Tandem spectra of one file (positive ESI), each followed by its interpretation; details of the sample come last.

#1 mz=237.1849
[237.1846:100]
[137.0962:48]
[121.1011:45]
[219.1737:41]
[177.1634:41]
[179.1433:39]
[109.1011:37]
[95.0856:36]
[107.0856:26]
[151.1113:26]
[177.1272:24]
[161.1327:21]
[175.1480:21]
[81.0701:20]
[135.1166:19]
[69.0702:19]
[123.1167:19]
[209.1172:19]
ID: Composition C15H25O2+; not identified further. Likely class: Prenol lipids. (p = 1.00). Observed at 144 s.
Peak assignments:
m/z 69.0702 C5H9+
m/z 81.0701 C6H9+
m/z 95.0856 C7H11+
m/z 107.0856 C8H11+
m/z 109.1011 C8H13+
m/z 121.1011 C9H13+
m/z 123.1167 C9H15+
m/z 135.1166 C10H15+
m/z 137.0962 C9H13O+
m/z 151.1113 C10H15O+
m/z 161.1327 C12H17+
m/z 175.1480 C13H19+
m/z 177.1272 C12H17O+
m/z 177.1634 C13H21+
m/z 179.1433 C12H19O+
m/z 219.1737 C15H23O+
m/z 237.1846 C15H25O2+ (precursor)

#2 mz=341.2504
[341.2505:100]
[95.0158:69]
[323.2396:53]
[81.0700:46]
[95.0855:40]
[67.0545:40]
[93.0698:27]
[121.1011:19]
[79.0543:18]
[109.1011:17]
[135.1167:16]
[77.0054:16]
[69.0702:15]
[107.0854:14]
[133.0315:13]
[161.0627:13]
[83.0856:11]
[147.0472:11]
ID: Precursor ion composition C20H37O2S+; no structure assigned. Observed at 149 s.
Peak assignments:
m/z 67.0545 C5H7+
m/z 69.0702 C5H9+
m/z 77.0054 C2H5OS+
m/z 79.0543 C6H7+
m/z 81.0700 C6H9+
m/z 83.0856 C6H11+
m/z 93.0698 C7H9+
m/z 95.0158 C2H7O2S+
m/z 95.0855 C7H11+
m/z 107.0854 C8H11+
m/z 109.1011 C8H13+
m/z 121.1011 C9H13+
m/z 133.0315 C5H9O2S+
m/z 135.1167 C10H15+
m/z 147.0472 C6H11O2S+
m/z 161.0627 C7H13O2S+
m/z 323.2396 C20H35OS+
m/z 341.2505 C20H37O2S+ (precursor)

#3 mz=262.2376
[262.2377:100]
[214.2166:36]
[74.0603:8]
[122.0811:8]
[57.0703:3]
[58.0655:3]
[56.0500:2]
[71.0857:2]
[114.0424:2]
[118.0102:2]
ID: Composition C14H32NO3+; not identified further. (p = 0.98). Observed at 613 s.
Peak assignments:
m/z 56.0500 C3H6N+
m/z 57.0703 C4H9+
m/z 58.0655 C3H8N+
m/z 71.0857 C5H11+
m/z 74.0603 C3H8NO+
m/z 122.0811 C4H12NO3+
m/z 214.2166 C13H28NO+
m/z 262.2377 C14H32NO3+ (precursor)

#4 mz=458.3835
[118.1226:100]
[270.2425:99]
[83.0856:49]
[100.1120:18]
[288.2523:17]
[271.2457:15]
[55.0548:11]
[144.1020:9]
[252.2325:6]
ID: Composition C26H52NO5+; not identified further. Likely class: Fatty Acyls. (p = 1.00). Observed at 162 s.
Peak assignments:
m/z 55.0548 C4H7+
m/z 83.0856 C6H11+
m/z 100.1120 C6H14N+
m/z 118.1226 C6H16NO+
m/z 144.1020 C7H14NO2+
m/z 252.2325 C16H30NO+
m/z 270.2425 C16H32NO2+
m/z 288.2523 C16H34NO3+

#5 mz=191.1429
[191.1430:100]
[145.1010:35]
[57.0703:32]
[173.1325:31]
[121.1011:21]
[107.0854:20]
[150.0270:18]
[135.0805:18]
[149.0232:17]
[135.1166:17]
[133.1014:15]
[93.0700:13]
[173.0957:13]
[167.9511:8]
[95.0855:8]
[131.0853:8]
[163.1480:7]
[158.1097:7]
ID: Composition C13H19O+; not identified further. (p = 0.99). Observed at 142 s.
Peak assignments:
m/z 57.0703 C4H9+
m/z 93.0700 C7H9+
m/z 95.0855 C7H11+
m/z 107.0854 C8H11+
m/z 121.1011 C9H13+
m/z 131.0853 C10H11+
m/z 133.1014 C10H13+
m/z 135.0805 C9H11O+
m/z 135.1166 C10H15+
m/z 145.1010 C11H13+
m/z 158.1097 C12H14+•
m/z 163.1480 C12H19+
m/z 173.1325 C13H17+
m/z 191.1430 C13H19O+ (precursor)

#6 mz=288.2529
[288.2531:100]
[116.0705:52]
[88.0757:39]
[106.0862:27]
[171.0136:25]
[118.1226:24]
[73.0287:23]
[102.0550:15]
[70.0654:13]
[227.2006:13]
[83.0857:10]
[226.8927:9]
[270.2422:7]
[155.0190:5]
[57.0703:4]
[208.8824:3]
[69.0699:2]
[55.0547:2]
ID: Likely formula C16H33NO3 ([M+H]+, ion C16H34NO3+). Likely class: Carboxylic acids and derivatives. (p = 0.82). Observed at 142 s.
Peak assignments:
m/z 55.0547 C4H7+
m/z 57.0703 C4H9+
m/z 69.0699 C5H9+
m/z 70.0654 C4H8N+
m/z 73.0287 C3H5O2+
m/z 83.0857 C6H11+
m/z 88.0757 C4H10NO+
m/z 102.0550 C4H8NO2+
m/z 106.0862 C4H12NO2+
m/z 116.0705 C5H10NO2+
m/z 118.1226 C6H16NO+
m/z 227.2006 C14H27O2+
m/z 270.2422 C16H32NO2+
m/z 288.2531 C16H34NO3+ (precursor)

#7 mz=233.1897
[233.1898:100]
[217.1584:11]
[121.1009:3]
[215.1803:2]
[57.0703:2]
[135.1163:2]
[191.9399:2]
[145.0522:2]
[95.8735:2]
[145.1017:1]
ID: Composition C16H25O+; not identified further. (p = 0.97). Observed at 149 s.
Peak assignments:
m/z 57.0703 C4H9+
m/z 121.1009 C9H13+
m/z 135.1163 C10H15+
m/z 145.1017 C11H13+
m/z 215.1803 C16H23+
m/z 217.1584 C15H21O+
m/z 233.1898 C16H25O+ (precursor)

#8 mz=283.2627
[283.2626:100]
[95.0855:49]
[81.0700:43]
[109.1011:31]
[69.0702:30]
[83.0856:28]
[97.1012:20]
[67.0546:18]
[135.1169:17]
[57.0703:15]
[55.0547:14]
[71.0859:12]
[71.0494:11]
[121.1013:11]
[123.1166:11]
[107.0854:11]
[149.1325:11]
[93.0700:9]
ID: Likely formula C18H34O2 ([M+H]+, ion C18H35O2+). (p = 0.82). Observed at 157 s.
Peak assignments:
m/z 55.0547 C4H7+
m/z 57.0703 C4H9+
m/z 67.0546 C5H7+
m/z 69.0702 C5H9+
m/z 71.0494 C4H7O+
m/z 71.0859 C5H11+
m/z 81.0700 C6H9+
m/z 83.0856 C6H11+
m/z 93.0700 C7H9+
m/z 95.0855 C7H11+
m/z 97.1012 C7H13+
m/z 107.0854 C8H11+
m/z 109.1011 C8H13+
m/z 121.1013 C9H13+
m/z 123.1166 C9H15+
m/z 135.1169 C10H15+
m/z 149.1325 C11H17+
m/z 283.2626 C18H35O2+ (precursor)

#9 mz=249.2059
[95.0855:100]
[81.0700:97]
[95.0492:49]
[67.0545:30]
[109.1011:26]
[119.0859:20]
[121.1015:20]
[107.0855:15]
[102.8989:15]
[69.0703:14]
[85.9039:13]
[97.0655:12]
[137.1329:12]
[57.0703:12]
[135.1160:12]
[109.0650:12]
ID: Ion formula probably C13H29O4+. (p = 0.82). Observed at 142 s.
Peak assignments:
m/z 57.0703 C4H9+
m/z 67.0545 C5H7+
m/z 69.0703 C5H9+
m/z 81.0700 C6H9+
m/z 95.0492 C6H7O+
m/z 95.0855 C7H11+
m/z 97.0655 C6H9O+
m/z 107.0855 C8H11+
m/z 109.0650 C7H9O+
m/z 109.1011 C8H13+
m/z 119.0859 C9H11+
m/z 121.1015 C9H13+
m/z 135.1160 C10H15+
m/z 137.1329 C10H17+

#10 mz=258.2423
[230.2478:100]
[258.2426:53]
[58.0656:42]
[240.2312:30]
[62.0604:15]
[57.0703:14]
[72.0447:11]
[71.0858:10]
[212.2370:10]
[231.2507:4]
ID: Likely formula C15H31NO2 ([M+H]+, ion C15H32NO2+). Likely class: Carboxylic acids and derivatives. (p = 0.92). Observed at 155 s.
Structure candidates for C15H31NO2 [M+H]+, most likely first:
CCCCCCCCCCCCN(C=O)CCO (in silico) 20%
none of these 80%
Peak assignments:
m/z 57.0703 C4H9+
m/z 58.0656 C3H8N+
m/z 62.0604 C2H8NO+
m/z 71.0858 C5H11+
m/z 72.0447 C3H6NO+
m/z 212.2370 C14H30N+
m/z 230.2478 C14H32NO+
m/z 240.2312 C15H30NO+
m/z 258.2426 C15H32NO2+ (precursor)

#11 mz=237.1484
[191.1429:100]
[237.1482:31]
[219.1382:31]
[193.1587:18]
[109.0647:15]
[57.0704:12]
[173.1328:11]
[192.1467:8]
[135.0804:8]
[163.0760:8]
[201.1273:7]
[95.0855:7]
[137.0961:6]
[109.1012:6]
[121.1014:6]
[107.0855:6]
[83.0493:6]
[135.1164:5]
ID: Likely formula C14H20O3 ([M+H]+, ion C14H21O3+). (p = 0.97). Observed at 142 s.
Peak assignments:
m/z 57.0704 C4H9+
m/z 83.0493 C5H7O+
m/z 95.0855 C7H11+
m/z 107.0855 C8H11+
m/z 109.0647 C7H9O+
m/z 109.1012 C8H13+
m/z 121.1014 C9H13+
m/z 135.0804 C9H11O+
m/z 135.1164 C10H15+
m/z 137.0961 C9H13O+
m/z 163.0760 C10H11O2+
m/z 173.1328 C13H17+
m/z 191.1429 C13H19O+
m/z 193.1587 C13H21O+
m/z 201.1273 C14H17O+
m/z 219.1382 C14H19O2+
m/z 237.1482 C14H21O3+ (precursor)

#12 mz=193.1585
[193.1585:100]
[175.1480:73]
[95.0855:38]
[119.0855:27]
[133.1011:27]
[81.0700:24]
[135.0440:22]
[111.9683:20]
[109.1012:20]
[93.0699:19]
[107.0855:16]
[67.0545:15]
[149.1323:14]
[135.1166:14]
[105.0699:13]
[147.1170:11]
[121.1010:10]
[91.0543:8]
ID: Composition C13H21O+; not identified further. (p = 1.00) Possibly an in-source product of scan 11. Observed at 138 s.
Peak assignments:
m/z 67.0545 C5H7+
m/z 81.0700 C6H9+
m/z 91.0543 C7H7+
m/z 93.0699 C7H9+
m/z 95.0855 C7H11+
m/z 105.0699 C8H9+
m/z 107.0855 C8H11+
m/z 109.1012 C8H13+
m/z 119.0855 C9H11+
m/z 121.1010 C9H13+
m/z 133.1011 C10H13+
m/z 135.1166 C10H15+
m/z 147.1170 C11H15+
m/z 149.1323 C11H17+
m/z 175.1480 C13H19+
m/z 193.1585 C13H21O+ (precursor)

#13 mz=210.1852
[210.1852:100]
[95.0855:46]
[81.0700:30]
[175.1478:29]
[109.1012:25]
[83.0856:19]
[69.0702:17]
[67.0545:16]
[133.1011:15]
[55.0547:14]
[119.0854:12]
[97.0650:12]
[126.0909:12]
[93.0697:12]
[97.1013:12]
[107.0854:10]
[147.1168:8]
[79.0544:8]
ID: Composition C13H24NO+; not identified further. (p = 1.00). Observed at 138 s.
Peak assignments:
m/z 55.0547 C4H7+
m/z 67.0545 C5H7+
m/z 69.0702 C5H9+
m/z 79.0544 C6H7+
m/z 81.0700 C6H9+
m/z 83.0856 C6H11+
m/z 93.0697 C7H9+
m/z 95.0855 C7H11+
m/z 97.0650 C6H9O+
m/z 97.1013 C7H13+
m/z 107.0854 C8H11+
m/z 109.1012 C8H13+
m/z 126.0909 C7H12NO+
m/z 133.1011 C10H13+
m/z 147.1168 C11H15+
m/z 175.1478 C13H19+
m/z 210.1852 C13H24NO+ (precursor)

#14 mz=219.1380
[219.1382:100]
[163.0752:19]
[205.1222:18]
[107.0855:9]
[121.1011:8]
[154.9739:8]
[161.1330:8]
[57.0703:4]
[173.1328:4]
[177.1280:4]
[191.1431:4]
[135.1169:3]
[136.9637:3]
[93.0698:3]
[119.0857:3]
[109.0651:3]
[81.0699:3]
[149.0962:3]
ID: Composition C14H19O2+; not identified further. (p = 0.99). Observed at 143 s.
Peak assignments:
m/z 57.0703 C4H9+
m/z 81.0699 C6H9+
m/z 93.0698 C7H9+
m/z 107.0855 C8H11+
m/z 109.0651 C7H9O+
m/z 119.0857 C9H11+
m/z 121.1011 C9H13+
m/z 135.1169 C10H15+
m/z 149.0962 C10H13O+
m/z 161.1330 C12H17+
m/z 163.0752 C10H11O2+
m/z 173.1328 C13H17+
m/z 177.1280 C12H17O+
m/z 191.1431 C13H19O+
m/z 205.1222 C13H17O2+
m/z 219.1382 C14H19O2+ (precursor)

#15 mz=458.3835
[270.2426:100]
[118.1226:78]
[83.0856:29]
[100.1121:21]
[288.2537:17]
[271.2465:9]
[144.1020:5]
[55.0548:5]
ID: Composition C26H52NO5+; not identified further. Likely class: Fatty Acyls. (p = 1.00). Observed at 642 s.
Peak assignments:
m/z 55.0548 C4H7+
m/z 83.0856 C6H11+
m/z 100.1121 C6H14N+
m/z 118.1226 C6H16NO+
m/z 144.1020 C7H14NO2+
m/z 270.2426 C16H32NO2+
m/z 288.2537 C16H34NO3+

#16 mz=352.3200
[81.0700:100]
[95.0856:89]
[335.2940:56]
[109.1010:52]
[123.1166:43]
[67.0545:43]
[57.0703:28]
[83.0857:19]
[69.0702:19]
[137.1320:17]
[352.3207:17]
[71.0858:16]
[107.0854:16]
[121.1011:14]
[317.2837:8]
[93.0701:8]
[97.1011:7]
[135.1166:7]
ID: Likely formula C22H38O2 ([M+NH4]+, ion C22H42NO2+). Likely class: Fatty Acyls. (p = 0.91). Observed at 163 s.
Peak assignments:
m/z 57.0703 C4H9+
m/z 67.0545 C5H7+
m/z 69.0702 C5H9+
m/z 71.0858 C5H11+
m/z 81.0700 C6H9+
m/z 83.0857 C6H11+
m/z 93.0701 C7H9+
m/z 95.0856 C7H11+
m/z 97.1011 C7H13+
m/z 107.0854 C8H11+
m/z 109.1010 C8H13+
m/z 121.1011 C9H13+
m/z 123.1166 C9H15+
m/z 135.1166 C10H15+
m/z 137.1320 C10H17+
m/z 317.2837 C22H37O+
m/z 335.2940 C22H39O2+
m/z 352.3207 C22H42NO2+ (precursor)

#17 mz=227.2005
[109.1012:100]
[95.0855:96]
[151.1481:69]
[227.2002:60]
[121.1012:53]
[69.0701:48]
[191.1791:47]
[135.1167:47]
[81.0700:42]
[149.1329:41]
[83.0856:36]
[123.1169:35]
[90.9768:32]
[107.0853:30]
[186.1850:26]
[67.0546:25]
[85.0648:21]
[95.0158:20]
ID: Likely formula C14H26O2 ([M+H]+, ion C14H27O2+). (p = 0.95). Observed at 148 s.
Peak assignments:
m/z 67.0546 C5H7+
m/z 69.0701 C5H9+
m/z 81.0700 C6H9+
m/z 83.0856 C6H11+
m/z 85.0648 C5H9O+
m/z 95.0855 C7H11+
m/z 107.0853 C8H11+
m/z 109.1012 C8H13+
m/z 121.1012 C9H13+
m/z 123.1169 C9H15+
m/z 149.1329 C11H17+
m/z 151.1481 C11H19+
m/z 191.1791 C14H23+
m/z 227.2002 C14H27O2+ (precursor)

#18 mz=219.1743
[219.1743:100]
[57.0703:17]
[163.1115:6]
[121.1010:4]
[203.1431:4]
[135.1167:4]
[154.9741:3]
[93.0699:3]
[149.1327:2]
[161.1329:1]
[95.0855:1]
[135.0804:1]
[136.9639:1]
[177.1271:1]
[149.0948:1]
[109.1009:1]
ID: Composition C15H23O+; not identified further. (p = 1.00). Observed at 156 s.
Peak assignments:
m/z 57.0703 C4H9+
m/z 93.0699 C7H9+
m/z 95.0855 C7H11+
m/z 109.1009 C8H13+
m/z 121.1010 C9H13+
m/z 135.0804 C9H11O+
m/z 135.1167 C10H15+
m/z 149.1327 C11H17+
m/z 161.1329 C12H17+
m/z 163.1115 C11H15O+
m/z 177.1271 C12H17O+
m/z 203.1431 C14H19O+
m/z 219.1743 C15H23O+ (precursor)

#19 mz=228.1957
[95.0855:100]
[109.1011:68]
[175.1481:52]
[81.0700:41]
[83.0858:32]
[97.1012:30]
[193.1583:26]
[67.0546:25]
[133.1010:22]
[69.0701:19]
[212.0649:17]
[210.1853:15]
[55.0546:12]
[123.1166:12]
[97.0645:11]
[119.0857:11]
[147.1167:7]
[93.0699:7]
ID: Composition C13H26NO2+; not identified further. Likely class: Fatty Acyls. (p = 1.00). Observed at 619 s.
Peak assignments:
m/z 55.0546 C4H7+
m/z 67.0546 C5H7+
m/z 69.0701 C5H9+
m/z 81.0700 C6H9+
m/z 83.0858 C6H11+
m/z 93.0699 C7H9+
m/z 95.0855 C7H11+
m/z 97.0645 C6H9O+
m/z 97.1012 C7H13+
m/z 109.1011 C8H13+
m/z 119.0857 C9H11+
m/z 123.1166 C9H15+
m/z 133.1010 C10H13+
m/z 147.1167 C11H15+
m/z 175.1481 C13H19+
m/z 193.1583 C13H21O+
m/z 210.1853 C13H24NO+

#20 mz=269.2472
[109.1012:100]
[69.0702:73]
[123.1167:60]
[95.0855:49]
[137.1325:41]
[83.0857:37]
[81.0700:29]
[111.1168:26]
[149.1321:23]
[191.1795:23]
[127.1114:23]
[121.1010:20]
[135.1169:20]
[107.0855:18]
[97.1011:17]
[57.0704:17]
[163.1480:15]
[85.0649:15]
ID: Likely formula C17H32O2 ([M+H]+, ion C17H33O2+). (p = 0.86). Observed at 156 s.
Structure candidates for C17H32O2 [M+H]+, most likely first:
CC(O)CC1C(C)(O)CCC2C(C)(C)CCCC21C 16%
none of these 84%
Peak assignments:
m/z 57.0704 C4H9+
m/z 69.0702 C5H9+
m/z 81.0700 C6H9+
m/z 83.0857 C6H11+
m/z 85.0649 C5H9O+
m/z 95.0855 C7H11+
m/z 97.1011 C7H13+
m/z 107.0855 C8H11+
m/z 109.1012 C8H13+
m/z 111.1168 C8H15+
m/z 121.1010 C9H13+
m/z 123.1167 C9H15+
m/z 127.1114 C8H15O+
m/z 135.1169 C10H15+
m/z 137.1325 C10H17+
m/z 191.1795 C14H23+

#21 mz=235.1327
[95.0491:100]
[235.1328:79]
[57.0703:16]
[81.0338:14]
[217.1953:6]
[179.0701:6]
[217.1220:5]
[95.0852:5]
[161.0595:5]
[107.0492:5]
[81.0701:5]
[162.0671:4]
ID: Composition C14H19O3+; not identified further. (p = 0.99). Observed at 147 s.
Peak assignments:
m/z 57.0703 C4H9+
m/z 81.0338 C5H5O+
m/z 81.0701 C6H9+
m/z 95.0491 C6H7O+
m/z 95.0852 C7H11+
m/z 107.0492 C7H7O+
m/z 161.0595 C10H9O2+
m/z 179.0701 C10H11O3+
m/z 217.1220 C14H17O2+
m/z 235.1328 C14H19O3+ (precursor)

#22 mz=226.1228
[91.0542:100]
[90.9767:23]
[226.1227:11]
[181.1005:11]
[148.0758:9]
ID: Composition C15H16NO+; not identified further. (p = 1.00). Observed at 622 s.
Peak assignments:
m/z 91.0542 C7H7+
m/z 148.0758 C9H10NO+
m/z 181.1005 C14H13+
m/z 226.1227 C15H16NO+ (precursor)

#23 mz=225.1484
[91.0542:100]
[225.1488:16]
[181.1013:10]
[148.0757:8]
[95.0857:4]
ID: Likely formula C13H20O3 ([M+H]+, ion C13H21O3+). (p = 0.95). Observed at 142 s.
Peak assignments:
m/z 91.0542 C7H7+
m/z 95.0857 C7H11+
m/z 225.1488 C13H21O3+ (precursor)

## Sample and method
Acquired on: Q Exactive
Run type: blank
Method: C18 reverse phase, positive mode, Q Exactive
Data set: CMI - SEED - Cecum Metabolomics
Keywords: rat, cecum, SEED, CMI
